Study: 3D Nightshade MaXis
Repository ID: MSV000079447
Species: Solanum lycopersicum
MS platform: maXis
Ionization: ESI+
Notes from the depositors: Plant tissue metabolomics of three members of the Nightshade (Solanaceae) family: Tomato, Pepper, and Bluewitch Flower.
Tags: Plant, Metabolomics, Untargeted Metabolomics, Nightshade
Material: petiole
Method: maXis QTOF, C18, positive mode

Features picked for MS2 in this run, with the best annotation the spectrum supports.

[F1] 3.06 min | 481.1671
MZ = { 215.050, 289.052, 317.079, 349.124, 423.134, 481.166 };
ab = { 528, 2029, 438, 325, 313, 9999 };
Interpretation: Ion C21H30NaO11+, likely [M+Na]+ of C21H30O11; structure open.
Peak formulas, by exact mass: 481.166 C21H30NaO11+ (precursor); 349.124 C16H22NaO7+; 289.052 C9H14NaO9+

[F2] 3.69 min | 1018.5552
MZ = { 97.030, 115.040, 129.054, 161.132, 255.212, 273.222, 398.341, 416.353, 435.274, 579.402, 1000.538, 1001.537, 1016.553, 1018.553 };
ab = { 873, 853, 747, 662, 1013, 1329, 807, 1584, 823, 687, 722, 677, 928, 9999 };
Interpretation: Ion C50H84NO20+, likely [M+H]+ of C50H83NO20; structure open. Class: Steroids and steroid derivatives.
Peak formulas, by exact mass: 1018.553 C50H84NO20+ (precursor); 1001.537 C50H81O20+ (loss of NH3); 579.402 C37H55O5+; 435.274 C25H39O6+; 416.353 C27H46NO2+; 273.222 C19H29O+; 255.212 C19H27+; 161.132 C12H17+; 129.054 C6H9O3+; 115.040 C5H7O3+; 97.030 C5H5O2+
Chance of each structure for C50H83NO20 [M+H]+: CC1CCC2(NC1)OC1CC3C4CCC5CC(OC6OC(CO)C(OC7OC(CO)C(O)C(OC8OCC(O)C(O)C8O)C7OC7CC(O)C(O)C(CO)O7)C(O)C6O)CCC5(C)C4CCC3(C)C1C2C, p=14%; CC1CCC2(NC1)OC1CC3C4CCC5CC(OC6OC(CO)C(OC7OC(CO)C(O)C(OC8OCC(O)C(O)C8O)C7OC7OC(C)C(O)C(O)C7O)C(O)C6O)CCC5(C)C4CCC3(C)C1C2C (in silico), p=7%; CC1CCC2(NC1)OC1CC3C4CCC5CC(OC6OC(CO)C(O)C(OC7OC(CO)C(O)C(O)C7O)C6OC6OC(C)C(O)C(OC7OCC(O)C(O)C7O)C6O)CCC5(C)C4CCC3(C)C1C2C (in silico), p=4%; other, p=75%

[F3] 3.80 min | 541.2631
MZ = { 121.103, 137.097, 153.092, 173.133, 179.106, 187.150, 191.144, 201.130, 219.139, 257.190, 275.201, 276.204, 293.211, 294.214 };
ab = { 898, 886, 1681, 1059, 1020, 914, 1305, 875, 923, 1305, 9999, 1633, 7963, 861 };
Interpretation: The ion is C27H41O11+.
Peak formulas, by exact mass: 293.211 C18H29O3+; 275.201 C18H27O2+; 257.190 C18H25O+; 219.139 C14H19O2+; 201.130 C14H17O+; 191.144 C13H19O+; 187.150 C14H19+; 179.106 C11H15O2+; 173.133 C13H17+; 153.092 C9H13O2+; 137.097 C9H13O+; 121.103 C9H13+

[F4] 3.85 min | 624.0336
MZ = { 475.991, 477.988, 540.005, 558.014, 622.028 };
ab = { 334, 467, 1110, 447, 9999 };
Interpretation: Unknown.

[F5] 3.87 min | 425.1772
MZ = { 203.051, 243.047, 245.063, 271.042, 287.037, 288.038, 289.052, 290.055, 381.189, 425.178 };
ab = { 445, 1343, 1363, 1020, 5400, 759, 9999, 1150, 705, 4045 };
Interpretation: Ion C19H30NaO9+, likely [M+Na]+ of C19H30O9; structure open.
Peak formulas, by exact mass: 425.178 C19H30NaO9+ (precursor); 381.189 C18H30NaO7+ (loss of CO2); 289.052 C9H14NaO9+; 287.037 C9H12NaO9+; 271.042 C9H12NaO8+; 245.063 C8H14NaO7+; 243.047 C8H12NaO7+
Chance of each structure for C19H30O9 [M+Na]+: C=CC(C)(CCC=C(C)C)OC1OC(COC(=O)CC(=O)O)C(O)C(O)C1O, p=49%; CC(C)=CCCC(C)=CCOC1OC(COC(=O)CC(=O)O)C(O)C(O)C1O, p=18%; other, p=33%

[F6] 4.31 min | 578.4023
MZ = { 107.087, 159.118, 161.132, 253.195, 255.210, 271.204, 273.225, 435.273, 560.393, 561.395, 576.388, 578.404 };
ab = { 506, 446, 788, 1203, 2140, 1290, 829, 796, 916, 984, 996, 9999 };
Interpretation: Ion C33H56NO7+, likely [M+H]+ of C33H55NO7; structure open. Class: Steroids and steroid derivatives.
Peak formulas, by exact mass: 578.404 C33H56NO7+ (precursor); 560.393 C33H54NO6+ (loss of H2O); 435.273 C25H39O6+; 273.225 C19H29O+; 271.204 C19H27O+; 255.210 C19H27+; 253.195 C19H25+; 161.132 C12H17+; 159.118 C12H15+; 107.087 C8H11+
Chance of each structure for C33H55NO7 [M+H]+: CC1CCC2(NC1)OC1CC3C4CCC5CC(OC6OC(CO)C(O)C(O)C6O)CCC5(C)C4CCC3(C)C1C2C, p=44%; Capsicastrine, CC1CCC(C(C)C2C(O)CC3C4CC=C5CC(OC6OC(CO)C(O)C(O)C6O)CCC5(C)C4CCC32C)NC1, p=13%; other, p=43%

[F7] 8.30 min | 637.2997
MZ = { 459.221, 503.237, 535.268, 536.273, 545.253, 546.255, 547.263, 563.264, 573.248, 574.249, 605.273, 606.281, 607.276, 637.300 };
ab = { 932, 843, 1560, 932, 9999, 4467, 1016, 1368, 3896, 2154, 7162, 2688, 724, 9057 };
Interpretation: Ion C37H41N4O6+, likely [M+H]+ of C37H40N4O6; structure open. Class: Tetrapyrroles and derivatives.
Peak formulas, by exact mass: 637.300 C37H41N4O6+ (precursor); 605.273 C36H37N4O5+ (loss of CH4O); 573.248 C35H33N4O4+ (loss of C2H8O2); 563.264 C34H35N4O4+ (loss of C3H6O2); 547.263 C35H35N2O4+ (loss of C2H6N2O2); 503.237 C33H31N2O3+
Chance of each structure for C37H40N4O6 [M+H]+: C=Cc1c(C)c2cc3[nH]c(cc4nc(c(CC(=O)OC)c5nc(cc1[nH]2)C(C)=C5C(=O)OC)C(CCC(=O)OC)C4C)c(C)c3C=C, p=33%; C=Cc1cc2cc3[nH]c(cc4nc(cc5nc(cc1[nH]2)C(C)=C5CCC(=O)OC)C(CCC(=O)OC)=C4C)c(C)c3CCC(=O)OC, p=3%; other, p=64%
